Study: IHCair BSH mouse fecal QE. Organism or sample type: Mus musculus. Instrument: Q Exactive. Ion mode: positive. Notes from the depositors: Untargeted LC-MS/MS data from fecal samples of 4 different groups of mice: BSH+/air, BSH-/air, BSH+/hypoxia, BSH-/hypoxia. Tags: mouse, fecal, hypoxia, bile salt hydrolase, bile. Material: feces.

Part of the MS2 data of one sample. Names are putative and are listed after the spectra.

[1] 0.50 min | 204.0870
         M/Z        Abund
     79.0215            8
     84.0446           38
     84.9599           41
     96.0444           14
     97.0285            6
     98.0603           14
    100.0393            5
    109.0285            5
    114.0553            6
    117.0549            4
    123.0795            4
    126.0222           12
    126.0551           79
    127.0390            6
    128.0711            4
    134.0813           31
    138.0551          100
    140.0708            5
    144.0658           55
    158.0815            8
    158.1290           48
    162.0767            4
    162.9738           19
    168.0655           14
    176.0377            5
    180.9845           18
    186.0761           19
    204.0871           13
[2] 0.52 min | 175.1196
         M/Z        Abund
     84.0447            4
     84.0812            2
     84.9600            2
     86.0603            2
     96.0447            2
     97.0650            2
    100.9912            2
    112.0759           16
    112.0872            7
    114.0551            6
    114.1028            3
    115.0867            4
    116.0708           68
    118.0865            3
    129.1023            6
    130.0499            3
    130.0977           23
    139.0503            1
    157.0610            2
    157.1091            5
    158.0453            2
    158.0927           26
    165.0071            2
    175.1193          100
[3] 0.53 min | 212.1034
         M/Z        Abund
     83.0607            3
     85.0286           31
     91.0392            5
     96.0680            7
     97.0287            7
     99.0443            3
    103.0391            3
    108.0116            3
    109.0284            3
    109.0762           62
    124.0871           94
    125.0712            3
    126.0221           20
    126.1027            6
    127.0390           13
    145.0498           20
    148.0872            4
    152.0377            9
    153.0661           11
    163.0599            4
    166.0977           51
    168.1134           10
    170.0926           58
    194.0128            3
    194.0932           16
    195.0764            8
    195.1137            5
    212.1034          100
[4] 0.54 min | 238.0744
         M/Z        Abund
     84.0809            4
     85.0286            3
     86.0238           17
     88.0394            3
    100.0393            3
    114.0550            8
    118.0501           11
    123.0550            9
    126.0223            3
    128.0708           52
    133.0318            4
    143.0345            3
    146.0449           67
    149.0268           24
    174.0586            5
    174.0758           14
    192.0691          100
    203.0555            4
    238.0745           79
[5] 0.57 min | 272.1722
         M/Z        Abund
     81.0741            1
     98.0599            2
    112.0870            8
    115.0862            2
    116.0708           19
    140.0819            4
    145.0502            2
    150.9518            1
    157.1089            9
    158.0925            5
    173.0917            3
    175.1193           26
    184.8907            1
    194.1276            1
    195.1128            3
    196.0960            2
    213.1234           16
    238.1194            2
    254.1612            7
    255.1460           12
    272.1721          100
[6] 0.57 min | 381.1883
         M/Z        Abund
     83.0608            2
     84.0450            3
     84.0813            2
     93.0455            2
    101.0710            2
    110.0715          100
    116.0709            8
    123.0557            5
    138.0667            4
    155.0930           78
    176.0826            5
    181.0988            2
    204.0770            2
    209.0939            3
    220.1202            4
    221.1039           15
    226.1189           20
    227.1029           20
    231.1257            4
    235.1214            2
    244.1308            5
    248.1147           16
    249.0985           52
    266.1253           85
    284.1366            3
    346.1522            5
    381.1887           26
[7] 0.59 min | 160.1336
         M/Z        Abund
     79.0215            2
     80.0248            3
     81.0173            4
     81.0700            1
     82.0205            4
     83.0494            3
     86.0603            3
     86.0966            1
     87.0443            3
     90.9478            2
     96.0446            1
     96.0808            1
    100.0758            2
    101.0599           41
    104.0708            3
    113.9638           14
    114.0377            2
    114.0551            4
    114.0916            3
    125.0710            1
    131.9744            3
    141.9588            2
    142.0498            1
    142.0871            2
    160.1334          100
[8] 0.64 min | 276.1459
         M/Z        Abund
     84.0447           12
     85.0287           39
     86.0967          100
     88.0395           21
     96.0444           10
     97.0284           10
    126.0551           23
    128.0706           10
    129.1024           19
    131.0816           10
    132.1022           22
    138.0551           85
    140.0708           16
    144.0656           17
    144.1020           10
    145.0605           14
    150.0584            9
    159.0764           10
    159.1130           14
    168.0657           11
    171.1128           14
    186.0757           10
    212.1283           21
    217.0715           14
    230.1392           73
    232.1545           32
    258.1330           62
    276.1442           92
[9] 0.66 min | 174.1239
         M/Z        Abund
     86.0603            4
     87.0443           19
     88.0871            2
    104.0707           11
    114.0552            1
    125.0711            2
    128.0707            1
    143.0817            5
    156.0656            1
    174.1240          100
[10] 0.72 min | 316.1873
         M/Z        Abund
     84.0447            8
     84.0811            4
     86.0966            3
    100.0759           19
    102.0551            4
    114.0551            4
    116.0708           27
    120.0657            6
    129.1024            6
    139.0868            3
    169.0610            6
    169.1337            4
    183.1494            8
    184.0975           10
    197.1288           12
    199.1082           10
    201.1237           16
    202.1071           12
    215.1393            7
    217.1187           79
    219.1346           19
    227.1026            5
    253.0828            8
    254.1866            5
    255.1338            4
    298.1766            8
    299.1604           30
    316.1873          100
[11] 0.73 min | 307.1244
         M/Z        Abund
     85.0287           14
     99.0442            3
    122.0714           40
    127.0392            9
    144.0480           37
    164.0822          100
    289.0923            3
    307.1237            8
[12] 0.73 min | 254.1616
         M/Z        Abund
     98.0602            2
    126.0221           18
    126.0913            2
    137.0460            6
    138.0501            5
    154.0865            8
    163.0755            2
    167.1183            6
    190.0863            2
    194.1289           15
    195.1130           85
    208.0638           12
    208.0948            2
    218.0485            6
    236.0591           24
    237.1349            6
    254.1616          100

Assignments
1 (204.0870): Composition C8H14NO5+; not identified further. (p = 1.00).
Annotated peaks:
204.0871: C8H14NO5+ precursor
186.0761: C8H12NO4+
168.0655: C8H10NO3+
158.0815: C7H12NO3+
144.0658: C6H10NO3+
140.0708: C7H10NO2+
138.0551: C7H8NO2+
134.0813: C5H12NO3+
127.0390: C6H7O3+
126.0551: C6H8NO2+
117.0549: C5H9O3+
114.0553: C5H8NO2+
109.0285: C6H5O2+
100.0393: C4H6NO2+
98.0603: C5H8NO+
97.0285: C5H5O2+
96.0444: C5H6NO+
84.0446: C4H6NO+
2 (175.1196): Composition C6H15N4O2+; not identified further. Class: Carboxylic acids and derivatives. Possibly formed in the source. (p = 1.00) May be an in-source fragment of 5.
Annotated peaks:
175.1193: C6H15N4O2+ precursor
158.0927: C6H12N3O2+
157.1091: C6H13N4O+
130.0977: C5H12N3O+
118.0865: C5H12NO2+
116.0708: C5H10NO2+
115.0867: C5H11N2O+
114.0551: C5H8NO2+
112.0872: C5H10N3+
84.0447: C4H6NO+
3 (212.1034): [M+H]+ of C9H13N3O3. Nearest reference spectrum N-Acetyl-3-methylhistidine, CC(=O)NC(Cc1cncn1C)C(=O)O; the fit is partial, so an isomer is as likely. Compound class: Carboxylic acids and derivatives.
Annotated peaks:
212.1034: C9H14N3O3+ precursor
195.0764: C9H11N2O3+
194.0932: C9H12N3O2+
170.0926: C7H12N3O2+
168.1134: C8H14N3O+
166.0977: C8H12N3O+
153.0661: C7H9N2O2+
148.0872: C8H10N3+
126.1027: C6H12N3+
125.0712: C6H9N2O+
124.0871: C6H10N3+
109.0762: C6H9N2+
99.0443: C5H7O2+
83.0607: C4H7N2+
4 (238.0744): C8H16NO5S+; most likely C8H15NO5S as [M+H]+. No structure assigned. Class: Carboxylic acids and derivatives.
Candidates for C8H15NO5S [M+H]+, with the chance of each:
CC(NC(CC[S+](C)[O-])C(=O)O)C(=O)O (in silico) (0.12)
CC(O)C(=O)NC(CCS(C)=O)C(=O)O (in silico) (0.07)
other (0.81)
Annotated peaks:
238.0745: C8H16NO5S+ precursor
192.0691: C7H14NO3S+
174.0758: C7H12NO4+
174.0586: C7H12NO2S+
149.0268: C5H9O3S+
146.0449: C5H8NO4+
133.0318: C5H9O2S+
128.0708: C6H10NO2+
118.0501: C4H8NO3+
114.0550: C5H8NO2+
86.0238: C3H4NO2+
84.0809: C5H10N+
5 (272.1722): C11H22N5O3+; most likely C11H21N5O3 as [M+H]+. No structure assigned. Class: Carboxylic acids and derivatives.
Candidates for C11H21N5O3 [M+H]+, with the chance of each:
NC(N)=NCCCC(N)C(=O)N1CCCC1C(=O)O (0.45)
other (0.55)
Annotated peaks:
272.1721: C11H22N5O3+ precursor
255.1460: C11H19N4O3+
254.1612: C11H20N5O2+
213.1234: C10H17N2O3+
195.1128: C10H15N2O2+
175.1193: C6H15N4O2+
173.0917: C7H13N2O3+
158.0925: C6H12N3O2+
157.1089: C6H13N4O+
145.0502: C7H5N4+
140.0819: C6H10N3O+
116.0708: C5H10NO2+
115.0862: C5H11N2O+
112.0870: C5H10N3+
98.0599: C5H8NO+
6 (381.1883): C16H25N6O5+; most likely C16H24N6O5 as [M+H]+. No structure assigned. Class: Carboxylic acids and derivatives. (p = 0.97).
Candidates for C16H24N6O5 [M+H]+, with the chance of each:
NC(=O)CCC(NC(=O)C(N)Cc1cnc[nH]1)C(=O)N1CCCC1C(=O)O (0.43)
other (0.57)
Annotated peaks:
381.1887: C16H25N6O5+ precursor
346.1522: C16H20N5O4+
266.1253: C11H16N5O3+
249.0985: C11H13N4O3+
248.1147: C11H14N5O2+
227.1029: C10H15N2O4+
226.1189: C10H16N3O3+
221.1039: C10H13N4O2+
220.1202: C10H14N5O+
176.0826: C9H10N3O+
155.0930: C6H11N4O+
123.0557: C6H7N2O+
116.0709: C5H10NO2+
110.0715: C5H8N3+
7 (160.1336): Composition C8H18NO2+; not identified further.
Annotated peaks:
160.1334: C8H18NO2+ precursor
114.0916: C6H12NO+
104.0708: C4H10NO2+
101.0599: C5H9O2+
100.0758: C5H10NO+
87.0443: C4H7O2+
86.0603: C4H8NO+
83.0494: C5H7O+
8 (276.1459): Composition C12H22NO6+; not identified further. (p = 1.00).
Candidates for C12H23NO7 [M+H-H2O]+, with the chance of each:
CC(C)CC(NC(C=O)C(O)C(O)C(O)CO)C(=O)O (0.23)
CC(C)CC(NCC(=O)C(O)C(O)C(O)CO)C(=O)O (0.06)
other (0.71)
Annotated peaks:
276.1442: C12H22NO6+ precursor
258.1330: C12H20NO5+
232.1545: C11H22NO4+
230.1392: C11H20NO4+
217.0715: C9H13O6+
212.1283: C11H18NO3+
186.0757: C8H12NO4+
144.1020: C7H14NO2+
144.0656: C6H10NO3+
140.0708: C7H10NO2+
138.0551: C7H8NO2+
132.1022: C6H14NO2+
128.0706: C6H10NO2+
126.0551: C6H8NO2+
97.0284: C5H5O2+
96.0444: C5H6NO+
88.0395: C3H6NO2+
86.0967: C5H12N+
85.0287: C4H5O2+
84.0447: C4H6NO+
9 (174.1239): C7H16N3O2+; most likely C7H15N3O2 as [M+H]+. No structure assigned. Class: Carboxylic acids and derivatives.
Candidates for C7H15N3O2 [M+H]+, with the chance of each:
CN=C(NC)NCCCC(=O)O (in silico) (0.23)
other (0.77)
Annotated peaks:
174.1240: C7H16N3O2+ precursor
143.0817: C6H11N2O2+
128.0707: C6H10NO2+
125.0711: C6H9N2O+
114.0552: C5H8NO2+
104.0707: C4H10NO2+
88.0871: C3H10N3+
87.0443: C4H7O2+
86.0603: C4H8NO+
10 (316.1873): C14H26N3O5+; most likely C14H25N3O5 as [M+H]+. No structure assigned.
Annotated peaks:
316.1873: C14H26N3O5+ precursor
299.1604: C14H23N2O5+
298.1766: C14H24N3O4+
255.1338: C12H19N2O4+
254.1866: C13H24N3O2+
227.1026: C10H15N2O4+
219.1346: C9H19N2O4+
217.1187: C9H17N2O4+
215.1393: C10H19N2O3+
202.1071: C9H16NO4+
201.1237: C9H17N2O3+
199.1082: C9H15N2O3+
197.1288: C10H17N2O2+
184.0975: C9H14NO3+
183.1494: C10H19N2O+
169.1337: C9H17N2O+
169.0610: C7H9N2O3+
129.1024: C6H13N2O+
120.0657: C4H10NO3+
116.0708: C5H10NO2+
114.0551: C5H8NO2+
102.0551: C4H8NO2+
100.0759: C5H10NO+
84.0811: C5H10N+
84.0447: C4H6NO+
11 (307.1244): C14H19N4O2S+; most likely C14H19N4O2S as [M]+. No structure assigned. Class: Diazines.
Candidates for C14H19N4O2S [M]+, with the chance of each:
CC(=O)Nc1nc(C)ncc1C[n+]1csc(CCO)c1C (in silico) (0.20)
CC(=O)OCCc1sc[n+](Cc2cnc(C)nc2N)c1C (0.09)
CC(=O)Nc1ccc(C[n+]2csc(CCO)c2C)c(N)n1 (0.03)
other (0.68)
Annotated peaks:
307.1237: C14H19N4O2S+ precursor
164.0822: C8H10N3O+
144.0480: C6H10NOS+
122.0714: C6H8N3+
85.0287: C4H5O2+
12 (254.1616): C11H20N5O2+; most likely C11H19N5O2 as [M+H]+. No structure assigned. Class: Carboxylic acids and derivatives.
Candidates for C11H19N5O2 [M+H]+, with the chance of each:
Verpacamide A, NC(N)=NCCCC1NC(=O)C2CCCN2C1=O (0.40)
other (0.60)
Annotated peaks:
254.1616: C11H20N5O2+ precursor
237.1349: C11H17N4O2+
195.1130: C10H15N2O2+
194.1289: C10H16N3O+
167.1183: C9H15N2O+
154.0865: C8H12NO2+
137.0460: C5H5N4O+
